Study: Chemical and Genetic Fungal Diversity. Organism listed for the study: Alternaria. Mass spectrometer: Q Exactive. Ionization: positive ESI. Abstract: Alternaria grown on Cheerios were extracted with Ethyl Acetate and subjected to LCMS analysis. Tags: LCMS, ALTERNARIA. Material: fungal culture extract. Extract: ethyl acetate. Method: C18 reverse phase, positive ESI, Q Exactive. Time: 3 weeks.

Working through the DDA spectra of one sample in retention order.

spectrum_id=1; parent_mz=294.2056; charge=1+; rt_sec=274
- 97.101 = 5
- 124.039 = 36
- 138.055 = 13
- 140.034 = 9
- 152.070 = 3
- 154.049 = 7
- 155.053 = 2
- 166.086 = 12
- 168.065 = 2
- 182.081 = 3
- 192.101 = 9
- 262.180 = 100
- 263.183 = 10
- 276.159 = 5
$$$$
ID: Ion C17H28NO3+, likely [M+H]+ of C17H27NO3; structure open. Confidence 0.99.
Peak formulas, by exact mass: 97.101 C7H13+; 124.039 C6H6NO2+; 138.055 C7H8NO2+; 140.034 C6H6NO3+; 154.049 C7H8NO3+; 166.086 C9H12NO2+; 192.101 C11H14NO2+; 262.180 C16H24NO2+

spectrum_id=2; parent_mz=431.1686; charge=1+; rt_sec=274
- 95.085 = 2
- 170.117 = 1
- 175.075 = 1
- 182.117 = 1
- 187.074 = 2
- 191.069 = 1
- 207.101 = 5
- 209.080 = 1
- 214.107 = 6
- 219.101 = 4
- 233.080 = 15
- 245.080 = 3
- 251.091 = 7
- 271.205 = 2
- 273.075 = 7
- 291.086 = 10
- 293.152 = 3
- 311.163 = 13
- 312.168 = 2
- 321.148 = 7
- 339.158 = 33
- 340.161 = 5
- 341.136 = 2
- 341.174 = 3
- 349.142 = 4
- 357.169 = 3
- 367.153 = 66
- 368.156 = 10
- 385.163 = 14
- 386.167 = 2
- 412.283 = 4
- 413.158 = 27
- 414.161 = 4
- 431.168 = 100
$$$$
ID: Ion C23H27O8+, likely [M+H]+ of C23H26O8; structure open. Confidence 0.94.
Peak formulas, by exact mass: 207.101 C12H15O3+; 219.101 C13H15O3+; 233.080 C13H13O4+; 245.080 C14H13O4+; 251.091 C13H15O5+; 273.075 C15H13O5+; 291.086 C15H15O6+; 293.152 C20H21O2+; 311.163 C20H23O3+; 321.148 C21H21O3+; 339.158 C21H23O4+; 341.174 C21H25O4+; 349.142 C22H21O4+; 357.169 C21H25O5+; 367.153 C22H23O5+; 385.163 C22H25O6+; 413.158 C23H25O7+; 431.168 C23H27O8+ (precursor)

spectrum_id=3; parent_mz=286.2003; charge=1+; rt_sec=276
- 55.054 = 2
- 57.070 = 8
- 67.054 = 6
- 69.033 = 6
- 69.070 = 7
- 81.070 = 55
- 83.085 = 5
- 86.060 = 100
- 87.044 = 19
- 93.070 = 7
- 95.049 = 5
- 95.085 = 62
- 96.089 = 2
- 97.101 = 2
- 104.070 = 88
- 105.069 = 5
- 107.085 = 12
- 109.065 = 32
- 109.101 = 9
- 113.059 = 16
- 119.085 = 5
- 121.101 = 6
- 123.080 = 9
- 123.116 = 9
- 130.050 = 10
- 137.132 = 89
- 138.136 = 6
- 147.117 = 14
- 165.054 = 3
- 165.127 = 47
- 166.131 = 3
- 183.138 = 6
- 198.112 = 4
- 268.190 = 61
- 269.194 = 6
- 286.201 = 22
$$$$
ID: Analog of 3-hydroxynonanoyl GABA (CCCCCCC(O)CC(=O)NCCCC(=O)O); mass difference +26.0157, +C2H2. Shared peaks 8, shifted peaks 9. Likely C15H27NO4, observed as [M+H]+. The formula is firmer than the structure.
Peak formulas, by exact mass: 55.054 C4H7+; 67.054 C5H7+; 69.033 C4H5O+; 69.070 C5H9+; 81.070 C6H9+; 86.060 C4H8NO+; 87.044 C4H7O2+; 93.070 C7H9+; 95.049 C6H7O+; 95.085 C7H11+; 97.101 C7H13+; 104.070 C4H10NO2+; 107.085 C8H11+; 113.059 C6H9O2+; 119.085 C9H11+; 121.101 C9H13+; 123.080 C8H11O+; 123.116 C9H15+; 130.050 C5H8NO3+; 137.132 C10H17+; 147.117 C11H15+; 165.127 C11H17O+; 268.190 C15H26NO3+; 286.201 C15H28NO4+ (precursor)
